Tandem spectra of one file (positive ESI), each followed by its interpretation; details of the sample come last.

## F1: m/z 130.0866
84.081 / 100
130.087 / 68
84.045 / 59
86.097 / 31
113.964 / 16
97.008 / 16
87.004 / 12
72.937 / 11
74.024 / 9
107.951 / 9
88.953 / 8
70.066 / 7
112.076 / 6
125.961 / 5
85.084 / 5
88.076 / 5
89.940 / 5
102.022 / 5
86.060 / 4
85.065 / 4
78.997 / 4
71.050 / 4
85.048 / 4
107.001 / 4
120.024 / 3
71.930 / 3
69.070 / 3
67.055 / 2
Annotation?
The ion is C6H12NO2+. (p = 1.00). tR 0.5 min.

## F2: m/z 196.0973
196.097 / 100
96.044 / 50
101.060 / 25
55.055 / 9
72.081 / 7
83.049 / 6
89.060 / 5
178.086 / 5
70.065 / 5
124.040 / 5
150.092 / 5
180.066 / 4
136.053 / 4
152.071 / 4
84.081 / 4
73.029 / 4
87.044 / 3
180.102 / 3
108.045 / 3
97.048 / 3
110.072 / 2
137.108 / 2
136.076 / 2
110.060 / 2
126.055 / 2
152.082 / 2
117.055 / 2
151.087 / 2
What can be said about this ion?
The ion is C10H14NO3+. (p = 0.95). tR 0.3 min.

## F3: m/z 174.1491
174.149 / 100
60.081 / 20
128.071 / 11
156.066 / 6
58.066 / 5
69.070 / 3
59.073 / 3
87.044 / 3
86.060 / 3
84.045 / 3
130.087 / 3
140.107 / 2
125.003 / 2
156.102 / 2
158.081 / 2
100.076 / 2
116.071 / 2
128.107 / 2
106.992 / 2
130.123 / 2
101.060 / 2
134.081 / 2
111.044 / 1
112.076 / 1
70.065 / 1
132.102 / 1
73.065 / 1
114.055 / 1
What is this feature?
The ion is C9H20NO2+. (p = 1.00). tR 0.4 min.

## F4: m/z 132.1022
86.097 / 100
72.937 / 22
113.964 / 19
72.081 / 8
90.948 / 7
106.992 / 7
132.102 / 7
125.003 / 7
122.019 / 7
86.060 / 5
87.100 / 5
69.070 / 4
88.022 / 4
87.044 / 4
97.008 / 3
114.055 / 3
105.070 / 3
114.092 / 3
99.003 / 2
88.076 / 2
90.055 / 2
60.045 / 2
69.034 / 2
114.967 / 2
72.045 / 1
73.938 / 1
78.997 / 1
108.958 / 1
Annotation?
Likely formula C6H13NO2 ([M+H]+, ion C6H14NO2+). Likely class: Carboxylic acids and derivatives. (p = 0.98). tR 0.1 min.
Possible structures for C6H13NO2 [M+H]+ (probability): Leucine, CC(C)CC(N)C(=O)O: 29%; Isoleucine, CCC(C)C(N)C(=O)O: 12%; Norleucine, CCCCC(N)C(=O)O: 5%; other: 54%

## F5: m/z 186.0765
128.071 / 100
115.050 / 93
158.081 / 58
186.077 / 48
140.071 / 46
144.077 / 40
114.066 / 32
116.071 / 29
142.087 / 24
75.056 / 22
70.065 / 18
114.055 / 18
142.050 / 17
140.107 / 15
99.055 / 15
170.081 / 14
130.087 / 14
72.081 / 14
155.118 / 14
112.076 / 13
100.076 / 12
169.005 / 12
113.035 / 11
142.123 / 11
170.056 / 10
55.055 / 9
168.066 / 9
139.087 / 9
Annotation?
The ion is C8H12NO4+. (p = 1.00). tR 0.3 min.
Possible structures for C8H11NO4 [M+H]+ (probability): 1-(2-oxopropanoyl)pyrrolidine-2-carboxylic acid, CC(=O)C(=O)N1CCCC1C(=O)O: 11%; other: 89%

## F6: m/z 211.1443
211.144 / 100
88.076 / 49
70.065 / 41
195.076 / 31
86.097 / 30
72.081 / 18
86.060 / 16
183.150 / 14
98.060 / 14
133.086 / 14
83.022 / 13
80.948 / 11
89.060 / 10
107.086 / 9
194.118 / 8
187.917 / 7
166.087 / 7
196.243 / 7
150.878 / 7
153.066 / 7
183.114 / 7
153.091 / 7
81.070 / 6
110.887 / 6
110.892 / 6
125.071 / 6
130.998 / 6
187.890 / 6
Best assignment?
The ion is C11H19N2O2+. (p = 0.99). tR 0.1 min.

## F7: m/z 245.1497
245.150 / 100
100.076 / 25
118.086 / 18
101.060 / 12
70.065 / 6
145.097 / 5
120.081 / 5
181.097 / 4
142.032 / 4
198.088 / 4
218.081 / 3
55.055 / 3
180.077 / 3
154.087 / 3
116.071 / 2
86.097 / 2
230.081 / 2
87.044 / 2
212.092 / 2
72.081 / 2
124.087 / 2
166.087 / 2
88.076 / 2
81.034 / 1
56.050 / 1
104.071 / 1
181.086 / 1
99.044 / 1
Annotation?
The ion is C11H21N2O4+. (p = 0.99). tR 0.5 min.

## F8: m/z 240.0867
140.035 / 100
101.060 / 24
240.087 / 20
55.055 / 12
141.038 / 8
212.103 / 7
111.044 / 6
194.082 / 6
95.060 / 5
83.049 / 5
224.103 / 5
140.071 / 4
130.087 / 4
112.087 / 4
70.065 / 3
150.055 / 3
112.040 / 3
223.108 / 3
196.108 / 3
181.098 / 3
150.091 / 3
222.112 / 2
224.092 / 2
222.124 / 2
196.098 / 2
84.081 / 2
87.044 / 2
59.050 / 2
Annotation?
Likely formula C11H13NO5 ([M+H]+, ion C11H14NO5+). (p = 0.95). tR 0.4 min.

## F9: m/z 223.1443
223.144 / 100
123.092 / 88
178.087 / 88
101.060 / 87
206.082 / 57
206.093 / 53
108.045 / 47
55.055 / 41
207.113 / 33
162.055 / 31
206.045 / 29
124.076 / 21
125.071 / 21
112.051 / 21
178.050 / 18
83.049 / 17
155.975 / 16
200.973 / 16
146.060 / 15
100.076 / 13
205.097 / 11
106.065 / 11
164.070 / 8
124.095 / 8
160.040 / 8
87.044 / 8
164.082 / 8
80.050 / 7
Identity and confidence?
The ion is C12H19N2O2+. (p = 0.96). tR 0.4 min.

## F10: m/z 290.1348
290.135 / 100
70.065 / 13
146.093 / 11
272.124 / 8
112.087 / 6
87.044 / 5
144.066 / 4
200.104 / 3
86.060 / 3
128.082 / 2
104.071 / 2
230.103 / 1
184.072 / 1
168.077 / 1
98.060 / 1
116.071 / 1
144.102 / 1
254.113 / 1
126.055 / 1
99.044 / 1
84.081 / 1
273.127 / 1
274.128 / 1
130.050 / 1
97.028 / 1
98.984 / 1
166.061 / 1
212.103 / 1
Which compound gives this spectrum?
Best ion formula, uncertain: C11H20N3O6+. (p = 0.77). tR 0.3 min.

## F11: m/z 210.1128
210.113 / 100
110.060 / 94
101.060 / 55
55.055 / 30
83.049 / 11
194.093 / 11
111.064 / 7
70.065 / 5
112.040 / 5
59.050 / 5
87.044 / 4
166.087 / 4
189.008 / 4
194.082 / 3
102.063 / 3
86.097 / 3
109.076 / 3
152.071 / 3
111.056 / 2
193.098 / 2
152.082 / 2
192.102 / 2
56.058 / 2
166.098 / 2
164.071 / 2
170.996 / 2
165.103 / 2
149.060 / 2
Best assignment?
The ion is C11H16NO3+. (p = 0.99). tR 0.5 min.

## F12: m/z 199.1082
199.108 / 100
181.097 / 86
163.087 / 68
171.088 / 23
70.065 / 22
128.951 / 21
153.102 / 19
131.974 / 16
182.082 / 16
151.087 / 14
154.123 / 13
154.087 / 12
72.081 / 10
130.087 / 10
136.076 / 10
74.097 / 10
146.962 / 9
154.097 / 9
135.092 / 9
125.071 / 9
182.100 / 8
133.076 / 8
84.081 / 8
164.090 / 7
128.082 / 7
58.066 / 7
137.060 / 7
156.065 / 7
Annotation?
The ion is C9H15N2O3+. (p = 1.00). tR 0.4 min.

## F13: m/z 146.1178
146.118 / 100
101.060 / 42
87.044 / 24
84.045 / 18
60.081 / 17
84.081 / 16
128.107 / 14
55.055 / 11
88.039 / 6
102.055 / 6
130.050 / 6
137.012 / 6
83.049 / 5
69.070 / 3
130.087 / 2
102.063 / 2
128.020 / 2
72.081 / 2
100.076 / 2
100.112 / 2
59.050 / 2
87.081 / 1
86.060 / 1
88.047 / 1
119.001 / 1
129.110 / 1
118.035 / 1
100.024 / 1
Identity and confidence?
The ion is C7H16NO2+. (p = 1.00). tR 0.3 min.

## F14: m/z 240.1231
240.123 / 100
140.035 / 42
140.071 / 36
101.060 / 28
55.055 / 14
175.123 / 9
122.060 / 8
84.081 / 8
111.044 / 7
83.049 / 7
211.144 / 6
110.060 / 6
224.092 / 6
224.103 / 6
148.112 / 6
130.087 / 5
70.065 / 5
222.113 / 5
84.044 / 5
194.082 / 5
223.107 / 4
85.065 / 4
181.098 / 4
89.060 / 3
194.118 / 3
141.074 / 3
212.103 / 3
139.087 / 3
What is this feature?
Likely formula C12H17NO4 ([M+H]+, ion C12H18NO4+). (p = 0.71). tR 0.4 min.

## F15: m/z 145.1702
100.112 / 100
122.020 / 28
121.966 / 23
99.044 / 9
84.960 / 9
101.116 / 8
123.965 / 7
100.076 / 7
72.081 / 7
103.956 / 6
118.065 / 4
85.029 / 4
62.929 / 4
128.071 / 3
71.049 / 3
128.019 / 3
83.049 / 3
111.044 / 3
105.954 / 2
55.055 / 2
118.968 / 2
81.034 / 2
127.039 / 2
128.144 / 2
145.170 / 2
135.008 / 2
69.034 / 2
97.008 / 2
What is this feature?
Likely formula C8H20N2 ([M+H]+, ion C8H21N2+). Likely class: Organonitrogen compounds. (p = 0.93). tR 0.1 min.

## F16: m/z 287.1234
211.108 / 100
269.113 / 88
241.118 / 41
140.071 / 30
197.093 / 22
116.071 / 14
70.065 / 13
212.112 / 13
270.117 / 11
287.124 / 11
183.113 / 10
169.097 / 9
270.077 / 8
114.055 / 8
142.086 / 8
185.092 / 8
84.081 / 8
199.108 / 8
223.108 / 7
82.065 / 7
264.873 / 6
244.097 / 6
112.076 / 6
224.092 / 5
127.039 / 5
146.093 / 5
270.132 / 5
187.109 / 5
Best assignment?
Likely formula C12H18N2O6 ([M+H]+, ion C12H19N2O6+). (p = 0.80). tR 0.4 min.

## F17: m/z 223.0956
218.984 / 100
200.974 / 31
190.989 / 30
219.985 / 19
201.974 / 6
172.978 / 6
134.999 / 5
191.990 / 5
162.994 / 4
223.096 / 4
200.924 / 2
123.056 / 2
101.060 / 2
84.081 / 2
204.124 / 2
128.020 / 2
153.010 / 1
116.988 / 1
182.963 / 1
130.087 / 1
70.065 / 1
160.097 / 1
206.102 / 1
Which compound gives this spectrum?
Unassigned. tR 0.2 min.

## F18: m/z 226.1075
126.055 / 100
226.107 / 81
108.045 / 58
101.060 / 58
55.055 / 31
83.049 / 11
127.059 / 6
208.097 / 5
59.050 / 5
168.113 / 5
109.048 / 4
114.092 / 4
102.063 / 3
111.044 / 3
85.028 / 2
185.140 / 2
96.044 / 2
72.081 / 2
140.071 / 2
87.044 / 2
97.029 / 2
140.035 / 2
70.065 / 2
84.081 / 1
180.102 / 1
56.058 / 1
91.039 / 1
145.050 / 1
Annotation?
Likely formula C11H15NO4 ([M+H]+, ion C11H16NO4+). (p = 0.85). tR 0.3 min.

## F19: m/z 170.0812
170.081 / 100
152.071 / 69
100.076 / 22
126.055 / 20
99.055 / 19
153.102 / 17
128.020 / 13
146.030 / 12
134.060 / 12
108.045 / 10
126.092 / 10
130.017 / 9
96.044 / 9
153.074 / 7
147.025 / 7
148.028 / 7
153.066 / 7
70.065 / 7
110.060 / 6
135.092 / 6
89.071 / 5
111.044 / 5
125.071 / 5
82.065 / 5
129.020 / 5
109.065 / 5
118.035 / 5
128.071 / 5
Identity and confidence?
The ion is C8H12NO3+. (p = 0.99). tR 0.3 min.

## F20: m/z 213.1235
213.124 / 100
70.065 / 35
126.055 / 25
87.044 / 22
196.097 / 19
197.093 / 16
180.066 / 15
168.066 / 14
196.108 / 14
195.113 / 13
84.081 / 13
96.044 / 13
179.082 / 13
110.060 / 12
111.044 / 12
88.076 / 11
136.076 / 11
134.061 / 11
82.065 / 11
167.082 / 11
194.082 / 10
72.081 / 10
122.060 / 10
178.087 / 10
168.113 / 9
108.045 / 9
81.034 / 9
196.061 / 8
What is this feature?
The ion is C10H17N2O3+. (p = 0.98). tR 0.3 min.

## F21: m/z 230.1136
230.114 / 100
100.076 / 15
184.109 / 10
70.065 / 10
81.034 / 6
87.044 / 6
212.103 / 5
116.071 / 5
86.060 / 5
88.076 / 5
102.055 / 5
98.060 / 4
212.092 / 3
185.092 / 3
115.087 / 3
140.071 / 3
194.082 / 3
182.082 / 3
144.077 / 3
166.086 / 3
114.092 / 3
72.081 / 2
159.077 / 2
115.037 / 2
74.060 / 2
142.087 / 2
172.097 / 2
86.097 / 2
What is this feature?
Likely formula C9H15N3O4 ([M+H]+, ion C9H16N3O4+). (p = 0.74). tR 0.3 min.

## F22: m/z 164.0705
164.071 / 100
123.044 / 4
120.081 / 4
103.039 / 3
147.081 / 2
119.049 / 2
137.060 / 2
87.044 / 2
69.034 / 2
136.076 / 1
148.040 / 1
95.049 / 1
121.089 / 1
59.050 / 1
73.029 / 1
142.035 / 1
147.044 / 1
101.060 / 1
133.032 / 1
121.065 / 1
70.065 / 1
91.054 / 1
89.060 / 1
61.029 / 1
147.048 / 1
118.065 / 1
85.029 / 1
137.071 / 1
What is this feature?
The ion is C9H10NO2+. (p = 0.97). tR 0.4 min.
